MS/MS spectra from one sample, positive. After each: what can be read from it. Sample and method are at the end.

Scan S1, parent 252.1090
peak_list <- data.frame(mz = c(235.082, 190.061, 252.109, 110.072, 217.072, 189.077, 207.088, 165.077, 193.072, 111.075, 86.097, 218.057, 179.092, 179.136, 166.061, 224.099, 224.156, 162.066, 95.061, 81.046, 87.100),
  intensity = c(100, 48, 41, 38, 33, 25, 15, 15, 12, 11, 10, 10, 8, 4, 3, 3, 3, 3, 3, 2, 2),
  ann = c("C10H11N4O3+ (NH3 lost)", "C9H8N3O2+ (CH6N2O lost)", "C10H14N5O3+ (precursor)", "C5H8N3+", "C10H9N4O2+ (H2O + NH3 lost)", "C9H9N4O+ (CH5NO2 lost)", "C9H11N4O2+ (CH3NO lost)", "C7H9N4O+ (C3H5NO2 lost)", "C8H9N4O2+ (C2H5NO lost)", NA, NA, NA, "C8H11N4O+ (C2H3NO2 lost)", NA, NA, NA, NA, NA, NA, NA, NA))
Interpretation: Ion C10H14N5O3+, likely [M+H]+ of C10H13N5O3; structure open. Likely class: Carboxylic acids and derivatives. (p = 0.82). RT 0.2 min.
Ranked candidates: NC(=O)CC1NC(=O)C(Cc2cnc[nH]2)NC1=O as [M+H]+ (in silico) 0.20; Asparaginyl-Histidine, NC(=O)CC(N)C(=O)NC(Cc1c[nH]cn1)C(=O)O as [M+H-H2O]+ 0.04; none of these 0.76

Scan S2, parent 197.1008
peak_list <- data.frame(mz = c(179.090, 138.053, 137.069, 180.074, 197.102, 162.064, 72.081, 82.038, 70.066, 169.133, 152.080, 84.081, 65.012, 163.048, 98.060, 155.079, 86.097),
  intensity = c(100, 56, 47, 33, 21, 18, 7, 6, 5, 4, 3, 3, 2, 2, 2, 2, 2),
  ann = c("C6H12N4NaO+ (H2O lost)", "C5H9NNaO2+ (CH5N3 lost)", "C5H10N2NaO+ (CH4N2O lost)", "C6H11N3NaO2+ (NH3 lost)", "C6H14N4NaO2+ (precursor)", NA, NA, NA, NA, NA, NA, NA, NA, NA, NA, "C5H12N2NaO2+ (CH2N2 lost)", NA))
Interpretation: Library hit: Arginine; C6H14N4O2; [M+Na]+; N=C(N)NCCCC(N)C(=O)O. RT 0.3 min.

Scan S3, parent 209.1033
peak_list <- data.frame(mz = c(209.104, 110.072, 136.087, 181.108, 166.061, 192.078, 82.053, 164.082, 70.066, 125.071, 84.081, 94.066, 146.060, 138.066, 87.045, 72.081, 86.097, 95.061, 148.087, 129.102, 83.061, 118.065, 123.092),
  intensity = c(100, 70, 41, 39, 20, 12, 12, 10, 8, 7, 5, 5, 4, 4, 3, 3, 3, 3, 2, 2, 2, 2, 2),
  ann = c("C9H13N4O2+ (precursor)", "C5H8N3+ (C4H5NO2 lost)", "C7H10N3+ (C2H3NO2 lost)", "C8H13N4O+ (CO lost)", "C7H8N3O2+ (C2H5N lost)", "C9H10N3O2+ (NH3 lost)", NA, "C8H10N3O+ (CH3NO lost)", "C4H8N+", "C6H9N2O+ (C3H4N2O lost)", "C5H10N+", "C6H8N+", NA, "C6H8N3O+ (C3H5NO lost)", "C4H7O2+", NA, NA, NA, NA, NA, NA, NA, NA))
Interpretation: Ion formula C9H13N4O2+; adduct and structure open. Likely class: Carboxylic acids and derivatives. (p = 1.00). RT 0.3 min.

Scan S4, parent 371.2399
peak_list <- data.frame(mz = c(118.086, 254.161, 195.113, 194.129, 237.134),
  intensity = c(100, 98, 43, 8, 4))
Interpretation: Not annotated. RT 0.3 min.

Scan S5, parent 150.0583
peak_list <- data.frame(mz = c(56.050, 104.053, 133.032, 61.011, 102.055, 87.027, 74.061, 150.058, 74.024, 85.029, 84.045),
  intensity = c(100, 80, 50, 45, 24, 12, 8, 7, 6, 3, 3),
  ann = c("C3H6N+ (C2H6O2S lost)", "C4H10NS+ (CH2O2 lost)", "C5H9O2S+ (NH3 lost)", "C2H5S+ (C3H7NO2 lost)", "C4H8NO2+ (CH4S lost)", "C4H7S+ (CH5NO2 lost)", "C3H8NO+ (C2H4OS lost)", "C5H12NO2S+ (precursor)", "C2H4NO2+ (C3H8S lost)", "C4H5O2+ (CH7NS lost)", "C4H6NO+ (CH6OS lost)"))
Interpretation: Methionine, C5H11NO2S, [M+H]+, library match (level 2). SMILES CSCCC(N)C(=O)O. RT 0.3 min.

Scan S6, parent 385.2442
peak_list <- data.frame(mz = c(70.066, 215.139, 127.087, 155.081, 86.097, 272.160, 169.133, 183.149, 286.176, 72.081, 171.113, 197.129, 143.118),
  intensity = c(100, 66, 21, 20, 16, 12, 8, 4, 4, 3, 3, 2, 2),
  ann = c("C4H8N+", "C10H19N2O3+", "C6H11N2O+", "C7H11N2O2+", "C5H12N+", "C12H22N3O4+", "C9H17N2O+", NA, NA, NA, NA, NA, NA))
Interpretation: Ion C18H33N4O5+, likely [M+H]+ of C18H32N4O5; structure open. Likely class: Polypeptides. (p = 0.96). RT 0.3 min.

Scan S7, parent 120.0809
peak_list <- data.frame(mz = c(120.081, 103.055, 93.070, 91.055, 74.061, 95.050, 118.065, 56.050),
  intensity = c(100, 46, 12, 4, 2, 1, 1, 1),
  ann = c("C8H10N+ (precursor)", "C8H7+ (NH3 lost)", "C7H9+ (HCN lost)", "C7H7+ benzyl/tropylium", NA, NA, NA, NA))
Interpretation: [M+H-H2O]+, C8H11NO, NCC(O)c1ccccc1, Phenylethanolamine [level 2] Stereochemistry is not determined. RT 0.3 min.

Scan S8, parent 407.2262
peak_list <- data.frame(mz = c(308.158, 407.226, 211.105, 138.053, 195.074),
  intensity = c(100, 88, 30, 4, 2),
  ann = c("C13H23N3NaO4+ (C5H9NO lost)", "C18H32N4NaO5+ (precursor)", "C8H16N2NaO3+", "C5H9NNaO2+", NA))
Interpretation: Ion C18H32N4NaO5+, likely [M+Na]+ of C18H32N4O5; structure open. (p = 1.00). RT 0.3 min.
Ranked candidates for C18H32N4O5 [M+Na]+: CCC(C)C(N)C(=O)NCC(=O)N1CCCC1C(=O)NC(C(=O)O)C(C)C (in silico) 0.12; CC(C)CC(N)C(=O)NCC(=O)N1CCCC1C(=O)NC(C(=O)O)C(C)C (in silico) 0.12; none of these 0.76

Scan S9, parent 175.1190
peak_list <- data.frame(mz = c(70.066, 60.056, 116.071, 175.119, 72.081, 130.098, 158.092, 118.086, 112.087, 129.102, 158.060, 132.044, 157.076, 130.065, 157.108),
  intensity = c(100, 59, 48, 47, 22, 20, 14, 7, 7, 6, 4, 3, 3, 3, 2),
  ann = c("C4H8N+", NA, "C5H10NO2+ (CH5N3 lost)", "C6H15N4O2+ (precursor)", "C4H10N+", "C5H12N3O+ (CH3NO lost)", "C6H12N3O2+ (NH3 lost)", "C5H12NO2+ (CH3N3 lost)", "C5H10N3+ (CH5NO2 lost)", NA, NA, NA, NA, NA, NA))
Interpretation: Ion formula C6H15N4O2+; adduct and structure open. Likely class: Carboxylic acids and derivatives. (p = 1.00). RT 0.3 min.

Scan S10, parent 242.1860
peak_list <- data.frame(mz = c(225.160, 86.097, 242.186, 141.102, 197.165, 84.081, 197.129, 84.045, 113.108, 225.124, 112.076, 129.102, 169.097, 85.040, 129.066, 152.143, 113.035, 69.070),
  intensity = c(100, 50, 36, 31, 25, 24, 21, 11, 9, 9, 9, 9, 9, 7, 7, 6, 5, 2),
  ann = c("C12H21N2O2+ (NH3 lost)", "C5H12N+", "C12H24N3O2+ (precursor)", "C7H13N2O+", "C11H21N2O+ (CH3NO lost)", "C5H10N+", "C10H17N2O2+ (C2H7N lost)", "C4H6NO+", "C6H13N2+", NA, "C6H10NO+", "C6H13N2O+", "C8H13N2O2+ (C4H11N lost)", "C3H5N2O+", "C5H9N2O2+", "C10H18N+ (C2H6N2O2 lost)", "C4H5N2O2+", NA))
Interpretation: Ion formula C12H24N3O2+; adduct and structure open. (p = 0.94). RT 0.4 min.
Ranked candidates for C12H23N3O2 [M+H]+: 3-(4-aminobutyl)-6-(2-methylpropyl)piperazine-2,5-dione, CC(C)CC1NC(=O)C(CCCCN)NC1=O 0.24; 3-(4-aminobutyl)-6-[(2S)-butan-2-yl]piperazine-2,5-dione, CCC(C)C1NC(=O)C(CCCCN)NC1=O (in silico) 0.04; none of these 0.72

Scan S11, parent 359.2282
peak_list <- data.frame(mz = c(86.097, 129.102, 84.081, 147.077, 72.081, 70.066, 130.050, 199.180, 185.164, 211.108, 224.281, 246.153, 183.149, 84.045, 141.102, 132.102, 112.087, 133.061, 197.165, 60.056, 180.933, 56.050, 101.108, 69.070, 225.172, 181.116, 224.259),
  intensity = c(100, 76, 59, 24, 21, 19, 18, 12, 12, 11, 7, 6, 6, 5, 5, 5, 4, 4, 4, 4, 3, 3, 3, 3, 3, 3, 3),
  ann = c("C5H12N+", "C6H13N2O+", "C5H10N+", "C5H11N2O3+", "C4H10N+", "C4H8N+", "C5H8NO3+", "C11H23N2O+", "C10H21N2O+", "C10H15N2O3+", NA, NA, "C10H19N2O+", "C4H6NO+", "C7H13N2O+", "C6H14NO2+", "C5H10N3+", "C4H9N2O3+", NA, NA, NA, NA, NA, NA, NA, NA, NA))
Interpretation: Ion C16H31N4O5+, likely [M+H]+ of C16H30N4O5; structure open. (p = 0.94). RT 0.4 min.

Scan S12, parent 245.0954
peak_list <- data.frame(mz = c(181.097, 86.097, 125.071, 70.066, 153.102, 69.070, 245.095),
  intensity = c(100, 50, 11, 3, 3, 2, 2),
  ann = c("C9H13N2O2+ (CH4OS lost)", "C5H12N+", "C6H9N2O+", NA, NA, NA, "C10H17N2O3S+ (precursor)"))
Interpretation: Ion C10H17N2O3S+, likely [M+H]+ of C10H16N2O3S; structure open. Likely class: Carboxylic acids and derivatives. (p = 0.97). RT 0.4 min.
Ranked candidates for C10H16N2O3S [M+H]+: Cyclo(L-Pro-OMet), C[S+]([O-])CCC1NC(=O)C2CCCN2C1=O 0.50; none of these 0.50

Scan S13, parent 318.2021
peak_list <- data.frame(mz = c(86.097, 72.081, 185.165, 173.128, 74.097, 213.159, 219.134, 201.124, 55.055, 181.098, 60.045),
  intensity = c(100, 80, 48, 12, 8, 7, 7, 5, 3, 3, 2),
  ann = c("C5H12N+", "C4H10N+", "C10H21N2O+", "C8H17N2O2+", "C4H12N+", "C11H21N2O2+", "C9H19N2O4+ (C5H9NO lost)", "C9H17N2O3+", NA, NA, NA))
Interpretation: Ion C14H28N3O5+, likely [M+H]+ of C14H27N3O5; structure open. (p = 0.98). RT 0.4 min.
Ranked candidates for C14H27N3O5 [M+H]+: Val-Ile-Ser, CCC(C)C(NC(=O)C(N)C(C)C)C(=O)NC(CO)C(=O)O 0.13; Val-Leu-Ser, CC(C)CC(NC(=O)C(N)C(C)C)C(=O)NC(CO)C(=O)O 0.06; Ile-Val-Ser, CCC(C)C(N)C(=O)NC(C(=O)NC(CO)C(=O)O)C(C)C 0.06; Leu-Val-Ser, CC(C)CC(N)C(=O)NC(C(=O)NC(CO)C(=O)O)C(C)C 0.03; none of these 0.72

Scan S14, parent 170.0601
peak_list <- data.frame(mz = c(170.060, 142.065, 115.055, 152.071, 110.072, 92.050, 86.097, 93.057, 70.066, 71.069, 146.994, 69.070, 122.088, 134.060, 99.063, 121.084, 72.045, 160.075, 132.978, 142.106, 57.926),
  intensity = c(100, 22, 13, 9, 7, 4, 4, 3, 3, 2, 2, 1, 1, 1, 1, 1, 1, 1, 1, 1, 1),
  ann = c("C11H8NO+ (precursor)", "C10H8N+ (CO lost)", "C9H7+ (C2HNO lost)", NA, NA, NA, NA, NA, NA, NA, NA, NA, NA, NA, NA, NA, NA, NA, NA, NA, NA))
Interpretation: Ion formula C11H8NO+; adduct and structure open. (p = 0.99). RT 0.4 min.

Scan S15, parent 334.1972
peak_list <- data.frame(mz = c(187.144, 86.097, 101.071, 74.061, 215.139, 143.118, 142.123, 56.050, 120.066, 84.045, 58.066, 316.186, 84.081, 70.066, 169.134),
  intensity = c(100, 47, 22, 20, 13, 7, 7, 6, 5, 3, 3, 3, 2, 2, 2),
  ann = c("C9H19N2O2+", "C5H12N+", "C4H9N2O+", "C3H8NO+", "C10H19N2O3+", "C7H15N2O+", "C8H16NO+", "C3H6N+", "C4H10NO3+", NA, NA, NA, NA, NA, NA))
Interpretation: Ion C14H28N3O6+, likely [M+H]+ of C14H27N3O6; structure open. Likely class: Polypeptides. (p = 1.00). RT 0.4 min.
Ranked candidates for C14H27N3O6 [M+H]+: Thr-Leu-Thr, CC(C)CC(NC(=O)C(N)C(C)O)C(=O)NC(C(=O)O)C(C)O 0.19; Thr-Ile-Thr, CCC(C)C(NC(=O)C(N)C(C)O)C(=O)NC(C(=O)O)C(C)O 0.11; none of these 0.70

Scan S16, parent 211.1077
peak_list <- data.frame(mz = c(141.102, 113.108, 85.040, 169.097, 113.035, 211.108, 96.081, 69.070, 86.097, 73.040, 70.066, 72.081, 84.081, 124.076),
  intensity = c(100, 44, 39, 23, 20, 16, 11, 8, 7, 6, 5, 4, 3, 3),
  ann = c("C7H13N2O+ (C3H2O2 lost)", "C6H13N2+ (C4H2O3 lost)", "C3H5N2O+", "C8H13N2O2+ (C2H2O lost)", "C4H5N2O2+ (C6H10O lost)", "C10H15N2O3+ (precursor)", "C6H10N+", "C5H9+", "C5H12N+", "C2H5N2O+", "C4H8N+", "C4H10N+", NA, NA))
Interpretation: Ion formula C10H15N2O3+; adduct and structure open. (p = 0.94). RT 0.4 min.
Ranked candidates for C10H14N2O3 [M+H]+: 1-acetyl-3-(2-methylpropylidene)piperazine-2,5-dione, CC(=O)N1CC(=O)NC(=CC(C)C)C1=O 0.16; none of these 0.84

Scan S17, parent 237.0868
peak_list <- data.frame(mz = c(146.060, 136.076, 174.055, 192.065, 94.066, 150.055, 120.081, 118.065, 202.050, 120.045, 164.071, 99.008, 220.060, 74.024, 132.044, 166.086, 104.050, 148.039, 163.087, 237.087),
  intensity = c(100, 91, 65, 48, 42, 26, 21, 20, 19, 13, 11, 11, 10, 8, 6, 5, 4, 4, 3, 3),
  ann = c("C9H8NO+ (C2H5NO3 lost)", "C8H10NO+", "C10H8NO2+ (CH5NO2 lost)", "C10H10NO3+ (CH3NO lost)", "C6H8N+", "C8H8NO2+ (C3H5NO2 lost)", NA, "C8H8N+", "C11H8NO3+ (H2O + NH3 lost)", "C7H6NO+", "C9H10NO2+ (C2H3NO2 lost)", "C4H3O3+", "C11H10NO4+ (NH3 lost)", "C2H4NO2+", "C8H6NO+", NA, "C7H6N+", "C8H6NO2+ (C3H7NO2 lost)", "C9H11N2O+ (C2H2O3 lost)", "C11H13N2O4+ (precursor)"))
Interpretation: Level 2: Formylkynurenine | C11H12N2O4 | [M+H]+ | NC(CC(=O)c1ccccc1NC=O)C(=O)O Regioisomers cannot be ruled out by MS2. RT 0.4 min.

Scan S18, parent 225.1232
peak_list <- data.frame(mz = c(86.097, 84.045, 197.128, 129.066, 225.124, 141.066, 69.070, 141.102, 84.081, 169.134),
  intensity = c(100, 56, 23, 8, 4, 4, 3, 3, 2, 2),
  ann = c("C5H12N+", "C4H6NO+", "C10H17N2O2+ (CO lost)", "C5H9N2O2+ (C6H8O lost)", "C11H17N2O3+ (precursor)", NA, NA, NA, NA, NA))
Interpretation: Ion formula C11H17N2O3+; adduct and structure open. Likely class: Carboxylic acids and derivatives. (p = 1.00). RT 0.4 min.

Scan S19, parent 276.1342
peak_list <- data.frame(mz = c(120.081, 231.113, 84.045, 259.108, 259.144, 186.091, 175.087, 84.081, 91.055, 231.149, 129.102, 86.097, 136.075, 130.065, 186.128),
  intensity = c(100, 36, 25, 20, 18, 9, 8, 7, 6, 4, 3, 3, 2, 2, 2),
  ann = c("C8H10N+", "C13H15N2O2+ (CH3NO lost)", "C4H6NO+", "C14H15N2O3+ (NH3 lost)", NA, "C12H12NO+ (C2H6N2O2 lost)", "C10H11N2O+", "C5H10N+", "C7H7+", NA, NA, NA, NA, NA, NA))
Interpretation: Ion formula C14H18N3O3+; adduct and structure open. (p = 1.00). RT 0.4 min.
Ranked candidates for C14H17N3O3 [M+H]+: Cyclo(S-Phe-S-Gln), NC(=O)CCC1NC(=O)C(Cc2ccccc2)NC1=O 0.30; none of these 0.70

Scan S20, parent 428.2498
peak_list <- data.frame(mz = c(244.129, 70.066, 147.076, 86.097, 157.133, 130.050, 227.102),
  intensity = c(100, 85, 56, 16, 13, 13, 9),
  ann = c("C10H18N3O4+", "C4H8N+", "C5H11N2O3+", "C5H12N+", "C8H17N2O+", "C5H8NO3+", NA))
Interpretation: Ion C19H34N5O6+, likely [M+H]+ of C19H33N5O6; structure open. Likely class: Polypeptides. (p = 1.00). RT 0.4 min.
Ranked candidates for C19H33N5O6 [M+H]+: CCC(C)C(NC(=O)C(C)N)C(=O)N1CCCC1C(=O)NC(CCC(N)=O)C(=O)O (in silico) 0.10; CC(C)CC(NC(=O)C(C)N)C(=O)N1CCCC1C(=O)NC(CCC(N)=O)C(=O)O (in silico) 0.07; none of these 0.83

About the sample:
Listed for the study as a whole: Botrytis cinerea, Bacillus subtilis
Acquired on: Q Exactive HF
Method: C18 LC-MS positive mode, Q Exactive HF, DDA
Title: Botrytis-Bacillus - Interaction
Accession: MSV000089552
